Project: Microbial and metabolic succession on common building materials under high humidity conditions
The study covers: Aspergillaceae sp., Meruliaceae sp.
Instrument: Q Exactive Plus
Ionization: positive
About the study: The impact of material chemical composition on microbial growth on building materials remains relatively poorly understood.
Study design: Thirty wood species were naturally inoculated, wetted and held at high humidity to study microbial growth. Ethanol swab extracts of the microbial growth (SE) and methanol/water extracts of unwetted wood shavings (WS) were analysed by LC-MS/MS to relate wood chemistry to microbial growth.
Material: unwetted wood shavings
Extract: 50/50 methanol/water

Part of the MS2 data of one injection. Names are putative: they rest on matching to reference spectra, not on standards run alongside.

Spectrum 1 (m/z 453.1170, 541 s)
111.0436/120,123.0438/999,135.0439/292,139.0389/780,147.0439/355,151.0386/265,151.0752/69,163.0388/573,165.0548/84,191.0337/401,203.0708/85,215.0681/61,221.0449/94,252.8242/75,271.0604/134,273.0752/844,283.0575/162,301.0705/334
Ion C24H21O9+, likely [M+H]+ of C24H20O9; structure open. Likely class: Flavonoids. Estimated probability 0.96.
Possible structures for C24H20O9 [M+H]+ (probability): Cinchonain-Ib, O=C1CC(c2ccc(O)c(O)c2)c2c(cc(O)c3c2OC(c2ccc(O)c(O)c2)C(O)C3)O1: 0.23; O=C(C=Cc1ccc(O)c(O)c1)OC1Cc2c(O)cc(O)cc2OC1c1ccc(O)c(O)c1: 0.05; cinchonain Id, O=C1CC(c2ccc(O)c(O)c2)c2c(O)cc3c(c2O1)CC(O)C(c1ccc(O)c(O)c1)O3: 0.04; CC(=O)Oc1ccccc1C(=O)OC1Cc2c(O)cc(O)cc2OC1c1ccc(O)c(O)c1: 0.04; other: 0.64
Peaks: 301.0705: C16H13O6+; 273.0752: C15H13O5+; 271.0604: C15H11O5+; 221.0449: C11H9O5+; 203.0708: C12H11O3+; 191.0337: C10H7O4+; 165.0548: C9H9O3+; 163.0388: C9H7O3+; 151.0752: C9H11O2+; 151.0386: C8H7O3+; 147.0439: C9H7O2+; 139.0389: C7H7O3+; 135.0439: C8H7O2+; 123.0438: C7H7O2+; 111.0436: C6H7O2+

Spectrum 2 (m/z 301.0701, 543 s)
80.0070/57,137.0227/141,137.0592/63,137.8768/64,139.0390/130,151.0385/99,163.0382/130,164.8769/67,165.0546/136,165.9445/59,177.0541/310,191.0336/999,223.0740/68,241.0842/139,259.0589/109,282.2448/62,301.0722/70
The ion is C16H13O6+. Estimated probability 0.99.
Peaks: 301.0722: precursor; 259.0589: C14H11O5+; 223.0740: C15H11O2+; 191.0336: C10H7O4+; 177.0541: C10H9O3+; 165.0546: C9H9O3+; 163.0382: C9H7O3+; 151.0385: C8H7O3+; 139.0390: C7H7O3+; 137.0592: C8H9O2+; 137.0227: C7H5O3+

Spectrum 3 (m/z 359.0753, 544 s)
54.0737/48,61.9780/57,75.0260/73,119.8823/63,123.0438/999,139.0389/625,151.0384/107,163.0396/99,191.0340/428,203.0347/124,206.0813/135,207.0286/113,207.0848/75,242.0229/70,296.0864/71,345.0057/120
The ion is C18H15O8+. Estimated probability 0.96.
Possible structures for C18H14O8 [M+H]+ (probability): O=c1oc2cc(O)c3c(c2cc1O)OC(c1ccc(O)c(O)c1)C(O)C3: 0.14; other: 0.86
Peaks: 207.0286: C10H7O5+; 191.0340: C10H7O4+; 163.0396: C9H7O3+; 151.0384: C8H7O3+; 139.0389: C7H7O3+; 123.0438: C7H7O2+

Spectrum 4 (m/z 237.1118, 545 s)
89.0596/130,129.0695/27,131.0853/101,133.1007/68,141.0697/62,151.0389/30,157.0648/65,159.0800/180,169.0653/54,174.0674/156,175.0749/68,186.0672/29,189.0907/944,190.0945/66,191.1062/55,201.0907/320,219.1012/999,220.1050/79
Ion C13H17O4+, likely [M+H]+ of C13H16O4; structure open. Estimated probability 0.99.
Possible structures for C13H16O4 [M+H]+ (probability): COc1cc(C2OCC3COCC32)ccc1O: 0.29; COc1cc(C23COCC2COC3)ccc1O: 0.14; other: 0.57
Peaks: 219.1012: C13H15O3+; 201.0907: C13H13O2+; 191.1062: C12H15O2+; 189.0907: C12H13O2+; 175.0749: C11H11O2+; 174.0674: C11H10O2+•; 169.0653: C12H9O+; 159.0800: C11H11O+; 157.0648: C11H9O+; 141.0697: C11H9+; 133.1007: C10H13+; 131.0853: C10H11+; 89.0596: C4H9O2+

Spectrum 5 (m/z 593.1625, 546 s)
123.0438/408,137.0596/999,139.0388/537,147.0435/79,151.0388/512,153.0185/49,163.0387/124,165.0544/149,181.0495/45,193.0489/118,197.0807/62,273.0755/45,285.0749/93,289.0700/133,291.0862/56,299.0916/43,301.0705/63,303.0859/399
Ion C31H29O12+, likely [M+H]+ of C31H28O12; structure open. Likely class: Flavonoids. Estimated probability 0.96.
Possible structures for C31H28O12 [M+H]+ (probability): 8,8'-Methylenebiscatechin, Oc1ccc(C2Oc3c(Cc4c(O)cc(O)c5c4OC(c4ccc(O)c(O)c4)C(O)C5)c(O)cc(O)c3CC2O)cc1O: 0.10; Oc1ccc(C2Oc3cc(O)c(Cc4c(O)cc(O)c5c4OC(c4ccc(O)c(O)c4)C(O)C5)c(O)c3CC2O)cc1O: 0.09; Oc1ccc(C2Oc3cc(O)c(Cc4c(O)cc5c(c4O)CC(O)C(c4ccc(O)c(O)c4)O5)c(O)c3CC2O)cc1O: 0.08; other: 0.73
Peaks: 303.0859: C16H15O6+; 301.0705: C16H13O6+; 299.0916: C17H15O5+; 291.0862: C15H15O6+; 289.0700: C15H13O6+; 285.0749: C16H13O5+; 273.0755: C15H13O5+; 197.0807: C10H13O4+; 193.0489: C10H9O4+; 181.0495: C9H9O4+; 165.0544: C9H9O3+; 163.0387: C9H7O3+; 153.0185: C7H5O4+; 151.0388: C8H7O3+; 147.0435: C9H7O2+; 139.0388: C7H7O3+; 137.0596: C8H9O2+; 123.0438: C7H7O2+

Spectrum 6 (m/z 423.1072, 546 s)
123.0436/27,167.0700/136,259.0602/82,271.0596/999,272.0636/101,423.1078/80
Ion C23H19O8+, likely [M+H]+ of C23H18O8; structure open. Estimated probability 0.92.
Peaks: 423.1078: precursor; 271.0596: C15H11O5+; 259.0602: C14H11O5+; 167.0700: C9H11O3+

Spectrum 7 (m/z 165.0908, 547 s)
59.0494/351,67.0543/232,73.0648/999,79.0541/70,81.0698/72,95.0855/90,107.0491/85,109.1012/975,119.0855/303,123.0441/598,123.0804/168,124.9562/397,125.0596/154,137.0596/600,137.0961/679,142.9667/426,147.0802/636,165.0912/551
The ion is C10H13O2+. Estimated probability 1.00.
Peaks: 165.0912: precursor; 147.0802: C10H11O+; 137.0961: C9H13O+; 137.0596: C8H9O2+; 125.0596: C7H9O2+; 123.0804: C8H11O+; 123.0441: C7H7O2+; 119.0855: C9H11+; 109.1012: C8H13+; 107.0491: C7H7O+; 95.0855: C7H11+; 81.0698: C6H9+; 79.0541: C6H7+; 73.0648: C4H9O+; 67.0543: C5H7+; 59.0494: C3H7O+

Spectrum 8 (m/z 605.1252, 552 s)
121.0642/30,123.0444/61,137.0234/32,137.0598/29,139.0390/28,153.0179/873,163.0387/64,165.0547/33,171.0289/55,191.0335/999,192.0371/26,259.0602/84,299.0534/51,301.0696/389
The ion is C31H25O13+. Estimated probability 0.99.
Peaks: 301.0696: C16H13O6+; 299.0534: C16H11O6+; 259.0602: C14H11O5+; 191.0335: C10H7O4+; 171.0289: C7H7O5+; 163.0387: C9H7O3+; 153.0179: C7H5O4+; 123.0444: C7H7O2+

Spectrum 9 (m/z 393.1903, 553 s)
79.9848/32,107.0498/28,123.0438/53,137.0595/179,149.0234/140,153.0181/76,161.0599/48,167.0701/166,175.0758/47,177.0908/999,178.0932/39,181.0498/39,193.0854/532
Ion C21H29O7+, likely [M+H]+ of C21H28O7; structure open. Estimated probability 0.71.
Peaks: 193.0854: C11H13O3+; 177.0908: C11H13O2+; 175.0758: C11H11O2+; 167.0701: C9H11O3+; 161.0599: C10H9O2+; 153.0181: C7H5O4+; 149.0234: C8H5O3+; 137.0595: C8H9O2+; 123.0438: C7H7O2+

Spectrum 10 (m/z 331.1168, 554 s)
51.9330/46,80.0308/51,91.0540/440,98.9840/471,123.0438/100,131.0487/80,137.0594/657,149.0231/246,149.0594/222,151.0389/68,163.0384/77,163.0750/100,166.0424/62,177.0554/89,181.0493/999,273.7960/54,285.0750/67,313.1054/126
Ion C18H19O6+, likely [M+H]+ of C18H18O6; structure open. Estimated probability 0.93.
Peaks: 313.1054: C18H17O5+; 285.0750: C16H13O5+; 181.0493: C9H9O4+; 163.0750: C10H11O2+; 163.0384: C9H7O3+; 151.0389: C8H7O3+; 149.0594: C9H9O2+; 149.0231: C8H5O3+; 137.0594: C8H9O2+; 131.0487: C9H7O+; 123.0438: C7H7O2+; 91.0540: C7H7+

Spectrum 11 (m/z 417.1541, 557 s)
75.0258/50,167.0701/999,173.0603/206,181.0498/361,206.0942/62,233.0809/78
The ion is C22H25O8+. Estimated probability 0.99.
Possible structures for C22H26O9 [M+H-H2O]+ (probability): Ciwujiatone, COc1cc(C(=O)C2COC(c3cc(OC)c(O)c(OC)c3)C2CO)cc(OC)c1O: 0.34; other: 0.66
Peaks: 233.0809: C13H13O4+; 181.0498: C9H9O4+; 173.0603: C11H9O2+; 167.0701: C9H11O3+

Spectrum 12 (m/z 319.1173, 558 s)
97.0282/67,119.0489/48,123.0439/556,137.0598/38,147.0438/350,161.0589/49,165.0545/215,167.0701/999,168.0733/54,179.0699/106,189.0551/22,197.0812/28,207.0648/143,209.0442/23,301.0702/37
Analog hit: 3`,4,4`,5,7-Pentahydroxyflavan | Oc1cc(O)c2c(c1)OC(c1ccc(O)c(O)c1)CC2O | [M+H]+ | delta +28.0313 | +C2H4. So [M+H]+ of C17H18O6. The formula is firmer than the structure.
Peaks: 207.0648: C11H11O4+; 189.0551: C11H9O3+; 179.0699: C10H11O3+; 167.0701: C9H11O3+; 165.0545: C9H9O3+; 161.0589: C10H9O2+; 147.0438: C9H7O2+; 137.0598: C8H9O2+; 123.0439: C7H7O2+; 119.0489: C8H7O+; 97.0282: C5H5O2+

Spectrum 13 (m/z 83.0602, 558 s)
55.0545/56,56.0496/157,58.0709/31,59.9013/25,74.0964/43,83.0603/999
Ion C4H7N2+, likely [M+H]+ of C4H6N2; structure open. Estimated probability 0.99.
Possible structures for C4H6N2 [M+H]+ (probability): Fomepizole, Cc1cn[nH]c1: 0.38; 4-methylimidazole, Cc1cnc[nH]1: 0.08; 1-Methylimidazole, Cn1ccnc1: 0.05; other: 0.49
Peaks: 83.0603: precursor; 56.0496: C3H6N+

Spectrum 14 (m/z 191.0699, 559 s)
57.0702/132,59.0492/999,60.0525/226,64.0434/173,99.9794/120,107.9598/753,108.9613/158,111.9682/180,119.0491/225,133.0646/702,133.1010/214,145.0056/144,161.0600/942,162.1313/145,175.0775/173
The ion is C11H11O3+. Estimated probability 1.00.
Peaks: 161.0600: C10H9O2+; 133.0646: C9H9O+; 119.0491: C8H7O+; 59.0492: C3H7O+

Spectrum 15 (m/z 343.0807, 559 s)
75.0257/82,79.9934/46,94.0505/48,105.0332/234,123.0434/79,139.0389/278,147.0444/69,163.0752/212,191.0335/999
Ion C18H15O7+, likely [M+H]+ of C18H14O7; structure open. Likely class: Flavonoids. Estimated probability 0.96.
Possible structures for C18H14O7 [M+H]+ (probability): O=c1ccc2c(O)cc3c(c2o1)CC(O)C(c1ccc(O)c(O)c1)O3: 0.10; Phyllocoumarin, O=c1ccc2c3c(c(O)cc2o1)CC(O)C(c1ccc(O)c(O)c1)O3: 0.05; O=c1ccoc2cc(O)c3c(c12)OC(c1ccc(O)c(O)c1)C(O)C3: 0.04; other: 0.81
Peaks: 191.0335: C10H7O4+; 163.0752: C10H11O2+; 147.0444: C9H7O2+; 139.0389: C7H7O3+; 123.0434: C7H7O2+; 105.0332: C7H5O+

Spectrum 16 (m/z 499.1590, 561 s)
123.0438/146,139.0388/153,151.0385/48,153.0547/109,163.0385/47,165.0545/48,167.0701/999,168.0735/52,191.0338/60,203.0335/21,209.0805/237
The ion is C26H27O10+. Estimated probability 1.00.
Peaks: 209.0805: C11H13O4+; 191.0338: C10H7O4+; 167.0701: C9H11O3+; 165.0545: C9H9O3+; 163.0385: C9H7O3+; 153.0547: C8H9O3+; 151.0385: C8H7O3+; 139.0388: C7H7O3+; 123.0438: C7H7O2+

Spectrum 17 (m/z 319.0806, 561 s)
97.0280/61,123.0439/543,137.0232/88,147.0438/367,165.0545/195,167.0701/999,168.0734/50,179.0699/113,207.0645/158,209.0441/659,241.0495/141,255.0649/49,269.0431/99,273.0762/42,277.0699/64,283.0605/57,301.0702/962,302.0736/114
Ion C16H15O7+, likely [M+H]+ of C16H14O7; structure open. Estimated probability 0.96.
Peaks: 301.0702: C16H13O6+; 283.0605: C16H11O5+; 277.0699: C14H13O6+; 273.0762: C15H13O5+; 269.0431: C15H9O5+; 255.0649: C15H11O4+; 241.0495: C14H9O4+; 209.0441: C10H9O5+; 207.0645: C11H11O4+; 179.0699: C10H11O3+; 167.0701: C9H11O3+; 165.0545: C9H9O3+; 147.0438: C9H7O2+; 137.0232: C7H5O3+; 123.0439: C7H7O2+; 97.0280: C5H5O2+

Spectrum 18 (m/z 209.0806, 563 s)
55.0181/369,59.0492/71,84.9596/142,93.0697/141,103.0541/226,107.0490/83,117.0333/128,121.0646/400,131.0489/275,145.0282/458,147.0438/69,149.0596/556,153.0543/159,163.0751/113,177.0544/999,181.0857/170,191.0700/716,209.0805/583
[M+H]+, C11H12O4, C(=CC=O)c1cc(OC)c(O)c(OC)c1, Sinapaldehyde [level 2] May be an in-source fragment of 16.
Peaks: 209.0805: precursor; 191.0700: C11H11O3+; 177.0544: C10H9O3+ feruloyl acylium; 153.0543: C8H9O3+ (piece *c1cc(OC)c(O)c(OC)c1); 149.0596: C9H9O2+; 147.0438: C9H7O2+ coumaroyl acylium; 145.0282: C9H5O2+; 131.0489: C9H7O+; 121.0646: C8H9O+; 117.0333: C8H5O+; 107.0490: C7H7O+; 103.0541: C8H7+; 93.0697: C7H9+; 55.0181: C3H3O+

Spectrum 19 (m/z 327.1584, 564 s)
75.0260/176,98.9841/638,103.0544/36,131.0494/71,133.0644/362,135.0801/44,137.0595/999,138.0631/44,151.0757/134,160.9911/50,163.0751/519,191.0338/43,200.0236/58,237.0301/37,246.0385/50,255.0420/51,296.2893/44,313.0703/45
The ion is C20H23O4+. Estimated probability 1.00.
Possible structures (probability): Secoisolariciresinol, COc1cc(CC(CO)C(CO)Cc2ccc(O)c(OC)c2)ccc1O as [M+H-2H2O]+: 0.30; CC=Cc1cc(OC)c2c(c1)C(C)C(c1ccc(O)c(OC)c1)O2 as [M+H]+: 0.05; other: 0.65
Peaks: 191.0338: C10H7O4+; 163.0751: C10H11O2+; 151.0757: C9H11O2+; 137.0595: C8H9O2+; 135.0801: C9H11O+; 133.0644: C9H9O+; 131.0494: C9H7O+

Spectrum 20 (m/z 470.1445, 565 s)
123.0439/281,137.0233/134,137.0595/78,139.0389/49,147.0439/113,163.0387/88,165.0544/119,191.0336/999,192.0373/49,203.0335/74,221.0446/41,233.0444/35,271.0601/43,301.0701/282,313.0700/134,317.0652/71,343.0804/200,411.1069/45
Ion C24H24NO9+, likely [M+NH4]+ of C24H20O9; structure open. Estimated probability 0.98.
Possible structures for C24H20O9 [M+NH4]+ (probability): Cinchonain-Ib, O=C1CC(c2ccc(O)c(O)c2)c2c(cc(O)c3c2OC(c2ccc(O)c(O)c2)C(O)C3)O1: 0.45; cinchonain Id, O=C1CC(c2ccc(O)c(O)c2)c2c(O)cc3c(c2O1)CC(O)C(c1ccc(O)c(O)c1)O3: 0.12; other: 0.43
Peaks: 411.1069: C22H19O8+; 343.0804: C18H15O7+; 317.0652: C16H13O7+; 313.0700: C17H13O6+; 301.0701: C16H13O6+; 271.0601: C15H11O5+; 221.0446: C11H9O5+; 203.0335: C11H7O4+; 191.0336: C10H7O4+; 165.0544: C9H9O3+; 163.0387: C9H7O3+; 147.0439: C9H7O2+; 139.0389: C7H7O3+; 137.0595: C8H9O2+; 137.0233: C7H5O3+; 123.0439: C7H7O2+

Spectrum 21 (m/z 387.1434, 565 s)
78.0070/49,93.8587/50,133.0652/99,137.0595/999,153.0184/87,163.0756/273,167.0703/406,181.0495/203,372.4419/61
Ion C21H23O7+, likely [M+H]+ of C21H22O7; structure open. Estimated probability 0.81.
Possible structures for C21H22O7 [M+H]+ (probability): COc1cc(CC2COC(=O)C2=Cc2cc(OC)c(O)c(OC)c2)ccc1O: 0.10; other: 0.90
Peaks: 181.0495: C9H9O4+; 167.0703: C9H11O3+; 163.0756: C10H11O2+; 153.0184: C7H5O4+; 137.0595: C8H9O2+; 133.0652: C9H9O+

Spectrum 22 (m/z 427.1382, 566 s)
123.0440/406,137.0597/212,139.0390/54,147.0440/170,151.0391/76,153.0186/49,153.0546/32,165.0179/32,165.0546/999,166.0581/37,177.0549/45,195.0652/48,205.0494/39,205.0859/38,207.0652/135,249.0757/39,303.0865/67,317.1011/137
The ion is C23H23O8+. Estimated probability 0.97.
Peaks: 317.1011: C17H17O6+; 303.0865: C16H15O6+; 207.0652: C11H11O4+; 195.0652: C10H11O4+; 177.0549: C10H9O3+; 165.0546: C9H9O3+; 153.0186: C7H5O4+; 151.0391: C8H7O3+; 147.0440: C9H7O2+; 139.0390: C7H7O3+; 137.0597: C8H9O2+; 123.0440: C7H7O2+

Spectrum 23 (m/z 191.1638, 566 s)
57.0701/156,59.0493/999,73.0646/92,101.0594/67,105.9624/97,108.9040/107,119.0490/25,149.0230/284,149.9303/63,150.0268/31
Ion C10H23O3+, likely [M+H]+ of C10H22O3; structure open. Likely class: Organooxygen compounds. Estimated probability 0.96.
Possible structures for C10H22O3 [M+H]+ (probability): 1-(1-butoxypropan-2-yloxy)propan-2-ol, CCCCOCC(C)OCC(C)O: 0.17; 3-(3-butoxypropoxy)propan-1-ol, CCCCOCCCOCCCO (in silico): 0.03; other: 0.80
Peaks: 101.0594: C5H9O2+; 73.0646: C4H9O+; 59.0493: C3H7O+; 57.0701: C4H9+

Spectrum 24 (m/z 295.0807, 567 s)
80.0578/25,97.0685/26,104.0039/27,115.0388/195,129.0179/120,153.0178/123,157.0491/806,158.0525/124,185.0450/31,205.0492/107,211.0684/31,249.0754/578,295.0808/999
Ion formula probably C14H15O7+. Estimated probability 0.89.
Peaks: 295.0808: precursor; 249.0754: C13H13O5+; 205.0492: C11H9O4+; 157.0491: C7H9O4+; 153.0178: C7H5O4+; 129.0179: C5H5O4+; 115.0388: C5H7O3+

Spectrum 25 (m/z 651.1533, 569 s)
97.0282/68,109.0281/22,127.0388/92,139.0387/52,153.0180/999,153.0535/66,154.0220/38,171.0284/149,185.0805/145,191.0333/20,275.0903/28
The ion is C29H31O17+. Estimated probability 0.95.
Peaks: 185.0805: C9H13O4+; 171.0284: C7H7O5+; 153.0535: C8H9O3+; 153.0180: C7H5O4+; 139.0387: C7H7O3+; 127.0388: C6H7O3+; 97.0282: C5H5O2+

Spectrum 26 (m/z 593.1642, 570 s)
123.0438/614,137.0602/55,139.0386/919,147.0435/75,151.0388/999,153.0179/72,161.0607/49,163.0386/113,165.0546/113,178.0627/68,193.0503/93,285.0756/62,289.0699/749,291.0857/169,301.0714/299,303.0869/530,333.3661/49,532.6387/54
Ion C31H29O12+, likely [M+H]+ of C31H28O12; structure open. Estimated probability 0.98.
Possible structures for C31H28O12 [M+H]+ (probability): 8,8'-Methylenebiscatechin, Oc1ccc(C2Oc3c(Cc4c(O)cc(O)c5c4OC(c4ccc(O)c(O)c4)C(O)C5)c(O)cc(O)c3CC2O)cc1O: 0.10; Oc1ccc(C2Oc3cc(O)c(Cc4c(O)cc(O)c5c4OC(c4ccc(O)c(O)c4)C(O)C5)c(O)c3CC2O)cc1O: 0.09; Oc1ccc(C2Oc3cc(O)c(Cc4c(O)cc5c(c4O)CC(O)C(c4ccc(O)c(O)c4)O5)c(O)c3CC2O)cc1O: 0.08; other: 0.73
Peaks: 303.0869: C16H15O6+; 301.0714: C16H13O6+; 291.0857: C15H15O6+; 289.0699: C15H13O6+; 285.0756: C16H13O5+; 165.0546: C9H9O3+; 163.0386: C9H7O3+; 153.0179: C7H5O4+; 151.0388: C8H7O3+; 147.0435: C9H7O2+; 139.0386: C7H7O3+; 137.0602: C8H9O2+; 123.0438: C7H7O2+

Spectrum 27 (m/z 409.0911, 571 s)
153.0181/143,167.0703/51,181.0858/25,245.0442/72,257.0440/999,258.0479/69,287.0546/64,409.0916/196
Ion C22H17O8+, likely [M+H]+ of C22H16O8; structure open. Estimated probability 0.97.
Possible structures for C22H17O8 [M]+ (probability): Oc1cc(O)c2cc3c4c(c(O)cc3[o+]c2c1)CC(O)C(c1ccc(O)c(O)c1)O4: 0.14; other: 0.86
Peaks: 409.0916: precursor; 287.0546: C15H11O6+; 257.0440: C14H9O5+; 245.0442: C13H9O5+; 153.0181: C7H5O4+

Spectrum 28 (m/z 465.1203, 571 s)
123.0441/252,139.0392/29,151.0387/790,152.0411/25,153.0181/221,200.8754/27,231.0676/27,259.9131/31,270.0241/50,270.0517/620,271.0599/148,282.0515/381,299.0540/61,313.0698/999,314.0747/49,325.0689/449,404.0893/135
Unknown.

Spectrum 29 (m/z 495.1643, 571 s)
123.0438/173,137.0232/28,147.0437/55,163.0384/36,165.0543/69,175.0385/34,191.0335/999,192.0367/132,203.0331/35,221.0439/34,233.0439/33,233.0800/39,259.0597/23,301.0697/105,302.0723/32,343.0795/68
No confident match or formula.
